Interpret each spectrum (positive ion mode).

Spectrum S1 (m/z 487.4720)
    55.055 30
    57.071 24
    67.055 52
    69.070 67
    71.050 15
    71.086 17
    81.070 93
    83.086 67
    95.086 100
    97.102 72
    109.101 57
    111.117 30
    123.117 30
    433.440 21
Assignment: C30H63O4+; most likely C30H62O4 as [M+H]+. No structure assigned. Likely class: Fatty Acyls. Retention time: 12.6 min.
Possible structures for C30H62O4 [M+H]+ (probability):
  triacontane-1,3,27,29-tetrol, CC(O)CC(O)CCCCCCCCCCCCCCCCCCCCCCCC(O)CCO, p=26%
  other, p=74%
Peak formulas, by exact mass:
  123.117 C9H15+
  111.117 C8H15+
  109.101 C8H13+
  97.102 C7H13+
  95.086 C7H11+
  83.086 C6H11+
  81.070 C6H9+
  71.086 C5H11+
  71.050 C4H7O+
  69.070 C5H9+
  67.055 C5H7+
  57.071 C4H9+
  55.055 C4H7+

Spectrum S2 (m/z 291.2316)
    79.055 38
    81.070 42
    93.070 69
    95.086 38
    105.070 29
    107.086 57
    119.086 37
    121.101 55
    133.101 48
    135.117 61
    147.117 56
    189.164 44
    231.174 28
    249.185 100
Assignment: Composition C19H31O2+; not identified further. Retention time: 12.0 min.
Peak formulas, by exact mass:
  249.185 C16H25O2+
  231.174 C16H23O+
  189.164 C14H21+
  147.117 C11H15+
  135.117 C10H15+
  133.101 C10H13+
  121.101 C9H13+
  119.086 C9H11+
  107.086 C8H11+
  105.070 C8H9+
  95.086 C7H11+
  93.070 C7H9+
  81.070 C6H9+
  79.055 C6H7+

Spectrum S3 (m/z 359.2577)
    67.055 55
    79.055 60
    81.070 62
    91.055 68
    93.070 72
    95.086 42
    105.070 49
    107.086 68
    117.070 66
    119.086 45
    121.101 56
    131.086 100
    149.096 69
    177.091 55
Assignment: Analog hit: 9-hydroxy-1,4a-dimethyl-7-propan-2-yl-2,3,4,9,10,10a-hexahydrophenanthrene-1-carboxylic acid | CC(C)c1ccc2c(c1)C(O)CC1C(C)(C(=O)O)CCCC21C | [M+H]+ | delta +42.0470 | +C3H6. (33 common, 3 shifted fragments) Formula C23H34O3, [M+H]+. Treat the relationship as a lead only. Retention time: 12.1 min.
Peak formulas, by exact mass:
  149.096 C10H13O+
  131.086 C10H11+
  121.101 C9H13+
  119.086 C9H11+
  117.070 C9H9+
  107.086 C8H11+
  105.070 C8H9+
  95.086 C7H11+
  93.070 C7H9+
  91.055 C7H7+
  81.070 C6H9+
  79.055 C6H7+
  67.055 C5H7+

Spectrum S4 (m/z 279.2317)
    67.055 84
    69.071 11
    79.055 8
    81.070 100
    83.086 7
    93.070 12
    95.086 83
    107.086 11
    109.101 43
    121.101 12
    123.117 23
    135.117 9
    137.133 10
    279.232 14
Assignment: Composition C18H31O2+; not identified further. Likely class: Fatty Acyls. Retention time: 12.4 min.
Peak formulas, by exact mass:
  279.232 C18H31O2+ precursor
  137.133 C10H17+
  135.117 C10H15+
  123.117 C9H15+
  121.101 C9H13+
  109.101 C8H13+
  107.086 C8H11+
  95.086 C7H11+
  93.070 C7H9+
  83.086 C6H11+
  81.070 C6H9+
  79.055 C6H7+
  69.071 C5H9+
  67.055 C5H7+

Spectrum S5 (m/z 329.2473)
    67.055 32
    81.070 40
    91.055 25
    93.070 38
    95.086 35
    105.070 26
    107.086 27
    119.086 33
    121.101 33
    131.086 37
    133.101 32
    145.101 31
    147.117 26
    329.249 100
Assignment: Composition C22H33O2+; not identified further. Retention time: 12.5 min.
Peak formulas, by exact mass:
  329.249 C22H33O2+ precursor
  147.117 C11H15+
  145.101 C11H13+
  133.101 C10H13+
  131.086 C10H11+
  121.101 C9H13+
  119.086 C9H11+
  107.086 C8H11+
  105.070 C8H9+
  95.086 C7H11+
  93.070 C7H9+
  91.055 C7H7+
  81.070 C6H9+
  67.055 C5H7+

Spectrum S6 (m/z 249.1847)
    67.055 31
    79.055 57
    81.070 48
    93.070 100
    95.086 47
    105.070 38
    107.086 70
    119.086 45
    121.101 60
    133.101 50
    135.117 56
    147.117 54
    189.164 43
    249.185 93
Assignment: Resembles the [M+H-H2O]+ spectrum of FA 18:3;O (m/z 277.2162); the precursor differs by -C2H4. 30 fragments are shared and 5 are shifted. Ion formula C16H25O2+. The formula is firmer than the structure. Retention time: 12.2 min.
Peak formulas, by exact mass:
  249.185 C16H25O2+ precursor
  147.117 C11H15+
  135.117 C10H15+
  133.101 C10H13+
  121.101 C9H13+
  119.086 C9H11+
  107.086 C8H11+
  105.070 C8H9+
  95.086 C7H11+
  93.070 C7H9+
  81.070 C6H9+
  79.055 C6H7+
  67.055 C5H7+

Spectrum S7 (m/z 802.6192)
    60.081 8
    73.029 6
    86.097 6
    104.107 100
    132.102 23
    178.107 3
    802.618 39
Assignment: C48H84NO8+; most likely C48H83NO8 as [M+H]+. No structure assigned. Retention time: 12.8 min.
Peak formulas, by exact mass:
  802.618 C48H84NO8+ precursor
  132.102 C6H14NO2+
  104.107 C5H14NO+
  86.097 C5H12N+
  73.029 C3H5O2+
  60.081 C3H10N+

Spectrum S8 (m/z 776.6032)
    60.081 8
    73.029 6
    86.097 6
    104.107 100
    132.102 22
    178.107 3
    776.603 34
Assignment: Tentative composition C46H82NO8+. Retention time: 12.6 min.
Peak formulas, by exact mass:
  776.603 C46H82NO8+ precursor
  132.102 C6H14NO2+
  104.107 C5H14NO+
  86.097 C5H12N+
  73.029 C3H5O2+
  60.081 C3H10N+

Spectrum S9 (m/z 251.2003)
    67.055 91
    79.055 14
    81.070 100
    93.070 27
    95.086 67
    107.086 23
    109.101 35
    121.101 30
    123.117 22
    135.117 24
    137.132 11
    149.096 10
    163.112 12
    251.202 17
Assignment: Composition C16H27O2+; not identified further. Retention time: 12.1 min.
Peak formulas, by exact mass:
  251.202 C16H27O2+ precursor
  163.112 C11H15O+
  149.096 C10H13O+
  137.132 C10H17+
  135.117 C10H15+
  123.117 C9H15+
  121.101 C9H13+
  109.101 C8H13+
  107.086 C8H11+
  95.086 C7H11+
  93.070 C7H9+
  81.070 C6H9+
  79.055 C6H7+
  67.055 C5H7+

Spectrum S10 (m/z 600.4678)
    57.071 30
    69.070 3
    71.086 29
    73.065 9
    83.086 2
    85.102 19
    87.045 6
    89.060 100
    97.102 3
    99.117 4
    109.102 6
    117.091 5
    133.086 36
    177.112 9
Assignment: Level 2: Polidocanol | C30H62O10 | [M+NH4]+ | CCCCCCCCCCCCOCCOCCOCCOCCOCCOCCOCCOCCOCCO Branching and double-bond position are not determined by this spectrum. Retention time: 12.1 min.
Peak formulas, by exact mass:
  177.112 C8H17O4+
  133.086 C6H13O3+
  117.091 C6H13O2+
  99.117 C7H15+
  97.102 C7H13+
  89.060 C4H9O2+
  87.045 C4H7O2+
  85.102 C6H13+
  83.086 C6H11+
  73.065 C4H9O+
  71.086 C5H11+
  69.070 C5H9+
  57.071 C4H9+

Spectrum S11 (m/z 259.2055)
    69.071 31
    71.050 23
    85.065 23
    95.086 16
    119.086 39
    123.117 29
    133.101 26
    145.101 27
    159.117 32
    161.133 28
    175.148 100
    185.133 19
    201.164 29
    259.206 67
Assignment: Composition C18H27O+; not identified further. Retention time: 12.5 min.
Peak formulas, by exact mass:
  259.206 C18H27O+ precursor
  201.164 C15H21+
  185.133 C14H17+
  175.148 C13H19+
  161.133 C12H17+
  159.117 C12H15+
  145.101 C11H13+
  133.101 C10H13+
  123.117 C9H15+
  119.086 C9H11+
  95.086 C7H11+
  85.065 C5H9O+
  71.050 C4H7O+
  69.071 C5H9+

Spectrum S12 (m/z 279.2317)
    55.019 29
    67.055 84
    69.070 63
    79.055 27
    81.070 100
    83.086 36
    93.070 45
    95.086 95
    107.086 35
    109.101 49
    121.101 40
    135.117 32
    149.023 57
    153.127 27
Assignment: Composition C18H31O2+; not identified further. Retention time: 12.0 min.
Peak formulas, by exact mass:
  153.127 C10H17O+
  135.117 C10H15+
  121.101 C9H13+
  109.101 C8H13+
  107.086 C8H11+
  95.086 C7H11+
  93.070 C7H9+
  83.086 C6H11+
  81.070 C6H9+
  79.055 C6H7+
  69.070 C5H9+
  67.055 C5H7+
  55.019 C3H3O+

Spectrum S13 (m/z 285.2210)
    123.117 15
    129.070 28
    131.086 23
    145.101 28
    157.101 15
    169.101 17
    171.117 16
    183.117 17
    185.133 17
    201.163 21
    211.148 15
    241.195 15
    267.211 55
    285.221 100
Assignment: Composition C20H29O+; not identified further. Retention time: 12.4 min.
Peak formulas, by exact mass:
  285.221 C20H29O+ precursor
  267.211 C20H27+
  241.195 C18H25+
  211.148 C16H19+
  201.163 C15H21+
  185.133 C14H17+
  183.117 C14H15+
  171.117 C13H15+
  169.101 C13H13+
  157.101 C12H13+
  145.101 C11H13+
  131.086 C10H11+
  129.070 C10H9+
  123.117 C9H15+

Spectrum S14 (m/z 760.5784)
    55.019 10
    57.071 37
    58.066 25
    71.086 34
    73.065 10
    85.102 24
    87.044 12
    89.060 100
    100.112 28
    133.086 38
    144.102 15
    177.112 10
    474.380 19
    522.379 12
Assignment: Composition C38H82NO13+; not identified further. Likely class: Organooxygen compounds. Retention time: 12.6 min.
Peak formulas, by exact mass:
  177.112 C8H17O4+
  133.086 C6H13O3+
  89.060 C4H9O2+
  87.044 C4H7O2+
  85.102 C6H13+
  73.065 C4H9O+
  71.086 C5H11+
  57.071 C4H9+
  55.019 C3H3O+

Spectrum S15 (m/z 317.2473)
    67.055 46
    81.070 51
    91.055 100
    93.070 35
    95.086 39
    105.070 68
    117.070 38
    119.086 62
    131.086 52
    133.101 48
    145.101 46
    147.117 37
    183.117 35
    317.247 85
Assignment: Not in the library, but it fragments like 6-pentadeca-1,3,6,9-tetraenyloxan-2-one (CCCCCC=CCC=CCC=CC=CC1CCCC(=O)O1) offset by +14.0157 = +CH2. (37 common, 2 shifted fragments) So [M+H]+ of C21H32O2. Most simply one more CH2 (methylated form or homolog), position undetermined. The link is tentative. Retention time: 12.3 min.
Peak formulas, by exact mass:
  317.247 C21H33O2+ precursor
  147.117 C11H15+
  145.101 C11H13+
  133.101 C10H13+
  131.086 C10H11+
  119.086 C9H11+
  117.070 C9H9+
  105.070 C8H9+
  95.086 C7H11+
  93.070 C7H9+
  91.055 C7H7+
  81.070 C6H9+
  67.055 C5H7+

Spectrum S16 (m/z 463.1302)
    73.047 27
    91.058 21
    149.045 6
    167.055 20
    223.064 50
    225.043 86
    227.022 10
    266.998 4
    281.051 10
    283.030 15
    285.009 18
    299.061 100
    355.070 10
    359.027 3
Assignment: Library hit: CC1CN(c2ccc(OC(F)(F)F)cc2)CC(C)N1S(=O)(=O)c1cccc2c1CC(C(=O)O)C2; C23H25F3N2O5S; [M+H-2H2O]+. Retention time: 12.3 min.
Peak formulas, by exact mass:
  355.070 C19H10F3N2O2+
  299.061 C16H13NO3S+•
  283.030 C15H9NO3S+•
  281.051 C16H11NO2S+•
  91.058 C4H11S+

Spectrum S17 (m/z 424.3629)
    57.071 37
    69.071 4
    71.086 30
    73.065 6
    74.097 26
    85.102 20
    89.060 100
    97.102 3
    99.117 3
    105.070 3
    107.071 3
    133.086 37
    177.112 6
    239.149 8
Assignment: Composition C22H50NO6+; not identified further. Likely class: Organooxygen compounds. Retention time: 12.2 min.
Peak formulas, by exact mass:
  239.149 C10H23O6+
  85.102 C6H13+
  73.065 C4H9O+
  71.086 C5H11+
  57.071 C4H9+

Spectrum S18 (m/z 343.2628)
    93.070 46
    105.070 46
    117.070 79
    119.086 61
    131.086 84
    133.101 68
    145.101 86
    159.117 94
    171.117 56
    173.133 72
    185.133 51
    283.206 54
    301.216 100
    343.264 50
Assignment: Composition C23H35O2+; not identified further. Retention time: 12.4 min.
Peak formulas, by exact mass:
  343.264 C23H35O2+ precursor
  301.216 C20H29O2+
  283.206 C20H27O+
  185.133 C14H17+
  173.133 C13H17+
  171.117 C13H15+
  159.117 C12H15+
  145.101 C11H13+
  133.101 C10H13+
  131.086 C10H11+
  119.086 C9H11+
  117.070 C9H9+
  105.070 C8H9+
  93.070 C7H9+

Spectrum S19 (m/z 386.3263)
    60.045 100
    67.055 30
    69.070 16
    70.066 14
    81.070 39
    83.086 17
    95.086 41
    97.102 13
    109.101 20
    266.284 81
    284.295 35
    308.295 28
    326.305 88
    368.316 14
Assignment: Composition C22H44NO4+; not identified further. Retention time: 12.5 min.
Peak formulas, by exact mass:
  368.316 C22H42NO3+
  284.295 C18H38NO+
  266.284 C18H36N+
  109.101 C8H13+
  97.102 C7H13+
  95.086 C7H11+
  83.086 C6H11+
  81.070 C6H9+
  70.066 C4H8N+
  69.070 C5H9+
  67.055 C5H7+
  60.045 C2H6NO+

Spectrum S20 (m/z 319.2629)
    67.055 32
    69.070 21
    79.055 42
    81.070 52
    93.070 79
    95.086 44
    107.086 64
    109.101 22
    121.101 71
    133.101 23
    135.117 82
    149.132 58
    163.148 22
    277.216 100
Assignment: Composition C21H35O2+; not identified further. Retention time: 12.3 min.
Peak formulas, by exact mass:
  277.216 C18H29O2+
  163.148 C12H19+
  149.132 C11H17+
  135.117 C10H15+
  133.101 C10H13+
  121.101 C9H13+
  109.101 C8H13+
  107.086 C8H11+
  95.086 C7H11+
  93.070 C7H9+
  81.070 C6H9+
  79.055 C6H7+
  69.070 C5H9+
  67.055 C5H7+

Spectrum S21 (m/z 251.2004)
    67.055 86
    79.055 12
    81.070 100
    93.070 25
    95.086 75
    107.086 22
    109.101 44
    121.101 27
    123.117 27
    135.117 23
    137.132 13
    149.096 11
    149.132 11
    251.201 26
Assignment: Composition C16H27O2+; not identified further. Retention time: 12.0 min.
Peak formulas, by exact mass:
  251.201 C16H27O2+ precursor
  149.132 C11H17+
  149.096 C10H13O+
  137.132 C10H17+
  135.117 C10H15+
  123.117 C9H15+
  121.101 C9H13+
  109.101 C8H13+
  107.086 C8H11+
  95.086 C7H11+
  93.070 C7H9+
  81.070 C6H9+
  79.055 C6H7+
  67.055 C5H7+

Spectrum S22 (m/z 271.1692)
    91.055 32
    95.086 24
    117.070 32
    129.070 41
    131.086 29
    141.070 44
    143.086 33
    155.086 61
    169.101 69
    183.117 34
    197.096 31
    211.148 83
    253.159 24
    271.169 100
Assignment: Composition C18H23O2+; not identified further. Retention time: 12.5 min.
Peak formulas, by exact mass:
  271.169 C18H23O2+ precursor
  253.159 C18H21O+
  211.148 C16H19+
  197.096 C14H13O+
  183.117 C14H15+
  169.101 C13H13+
  155.086 C12H11+
  143.086 C11H11+
  141.070 C11H9+
  131.086 C10H11+
  129.070 C10H9+
  117.070 C9H9+
  95.086 C7H11+
  91.055 C7H7+

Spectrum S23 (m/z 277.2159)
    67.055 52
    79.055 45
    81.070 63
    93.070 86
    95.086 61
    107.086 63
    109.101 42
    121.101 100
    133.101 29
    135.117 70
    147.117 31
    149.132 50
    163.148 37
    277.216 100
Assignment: Composition C18H29O2+; not identified further. Retention time: 12.1 min.
Peak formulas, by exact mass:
  277.216 C18H29O2+ precursor
  163.148 C12H19+
  149.132 C11H17+
  147.117 C11H15+
  135.117 C10H15+
  133.101 C10H13+
  121.101 C9H13+
  109.101 C8H13+
  107.086 C8H11+
  95.086 C7H11+
  93.070 C7H9+
  81.070 C6H9+
  79.055 C6H7+
  67.055 C5H7+

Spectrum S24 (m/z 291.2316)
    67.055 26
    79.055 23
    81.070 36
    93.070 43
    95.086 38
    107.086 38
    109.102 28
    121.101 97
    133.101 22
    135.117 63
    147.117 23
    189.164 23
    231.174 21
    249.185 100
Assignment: Composition C19H31O2+; not identified further. Retention time: 12.8 min.
Peak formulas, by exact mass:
  249.185 C16H25O2+
  231.174 C16H23O+
  189.164 C14H21+
  147.117 C11H15+
  135.117 C10H15+
  133.101 C10H13+
  121.101 C9H13+
  109.102 C8H13+
  107.086 C8H11+
  95.086 C7H11+
  93.070 C7H9+
  81.070 C6H9+
  79.055 C6H7+
  67.055 C5H7+

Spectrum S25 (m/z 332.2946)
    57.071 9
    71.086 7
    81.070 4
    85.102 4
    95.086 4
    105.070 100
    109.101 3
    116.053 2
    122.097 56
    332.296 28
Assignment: C22H38NO+; most likely C22H37NO as [M+H]+. No structure assigned. Retention time: 12.8 min.
Possible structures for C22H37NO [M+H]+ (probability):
  phenylethylamide 331, CCCCCCCCCCCCCC(=O)NCCc1ccccc1, p=30%
  other, p=70%
Peak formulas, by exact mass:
  332.296 C22H38NO+ precursor
  122.097 C8H12N+
  105.070 C8H9+
  95.086 C7H11+
  71.086 C5H11+
  57.071 C4H9+

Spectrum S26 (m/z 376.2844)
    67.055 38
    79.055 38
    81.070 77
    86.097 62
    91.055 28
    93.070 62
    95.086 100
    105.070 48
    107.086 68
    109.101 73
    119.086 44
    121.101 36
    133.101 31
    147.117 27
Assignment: C23H38NO3+; most likely C23H37NO3 as [M+H]+. No structure assigned. Likely class: Carboxylic acids and derivatives. Retention time: 12.1 min.
Peak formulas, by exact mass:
  147.117 C11H15+
  133.101 C10H13+
  121.101 C9H13+
  119.086 C9H11+
  109.101 C8H13+
  107.086 C8H11+
  105.070 C8H9+
  95.086 C7H11+
  93.070 C7H9+
  91.055 C7H7+
  86.097 C5H12N+
  81.070 C6H9+
  79.055 C6H7+
  67.055 C5H7+

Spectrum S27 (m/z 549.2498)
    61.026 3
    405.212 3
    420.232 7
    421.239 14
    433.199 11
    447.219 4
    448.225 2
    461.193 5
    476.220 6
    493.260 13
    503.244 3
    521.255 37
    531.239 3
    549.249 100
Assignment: Composition C33H33N4O4+; not identified further. Another ion of the same compound would help confirm this. Retention time: 12.6 min.
Peak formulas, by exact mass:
  549.249 C33H33N4O4+ precursor
  531.239 C33H31N4O3+
  521.255 C32H33N4O3+
  493.260 C31H33N4O2+
  447.219 C29H27N4O+

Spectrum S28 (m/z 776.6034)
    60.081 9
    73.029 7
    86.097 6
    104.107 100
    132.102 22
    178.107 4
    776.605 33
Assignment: Tentative composition C46H82NO8+. Retention time: 12.5 min.
Peak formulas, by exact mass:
  776.605 C46H82NO8+ precursor
  132.102 C6H14NO2+
  104.107 C5H14NO+
  86.097 C5H12N+
  73.029 C3H5O2+
  60.081 C3H10N+

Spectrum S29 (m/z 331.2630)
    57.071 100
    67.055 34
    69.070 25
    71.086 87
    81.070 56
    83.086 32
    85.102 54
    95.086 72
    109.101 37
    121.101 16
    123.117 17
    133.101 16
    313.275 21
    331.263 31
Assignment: Composition C22H35O2+; not identified further. Retention time: 12.5 min.
Peak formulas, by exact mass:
  331.263 C22H35O2+ precursor
  133.101 C10H13+
  123.117 C9H15+
  121.101 C9H13+
  109.101 C8H13+
  95.086 C7H11+
  85.102 C6H13+
  83.086 C6H11+
  81.070 C6H9+
  71.086 C5H11+
  69.070 C5H9+
  67.055 C5H7+
  57.071 C4H9+

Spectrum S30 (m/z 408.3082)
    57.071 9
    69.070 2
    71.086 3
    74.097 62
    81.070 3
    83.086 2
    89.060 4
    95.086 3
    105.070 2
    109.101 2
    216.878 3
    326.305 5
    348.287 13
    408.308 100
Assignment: C22H43NNaO4+; most likely C22H43NO4 as [M+Na]+. No structure assigned. Another ion of the same compound would help confirm this. Retention time: 12.4 min.
Peak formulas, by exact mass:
  408.308 C22H43NNaO4+ precursor
  95.086 C7H11+
  81.070 C6H9+
  74.097 C4H12N+
  71.086 C5H11+
  57.071 C4H9+

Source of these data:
Species: Rivularia sp.
Acquired on: Q Exactive HF
Preparation in this study: Methanol extract or standards injected on Kinetex C18 micro-flow column (150x1 mm) with water/acetonitrile 0.1% formic acid gradient; post-column ammonium acetate make-up and chymotrypsin infusion; Q Exactive HF, positive mode.
Material: cyanobacterial biofilm crude extract
Data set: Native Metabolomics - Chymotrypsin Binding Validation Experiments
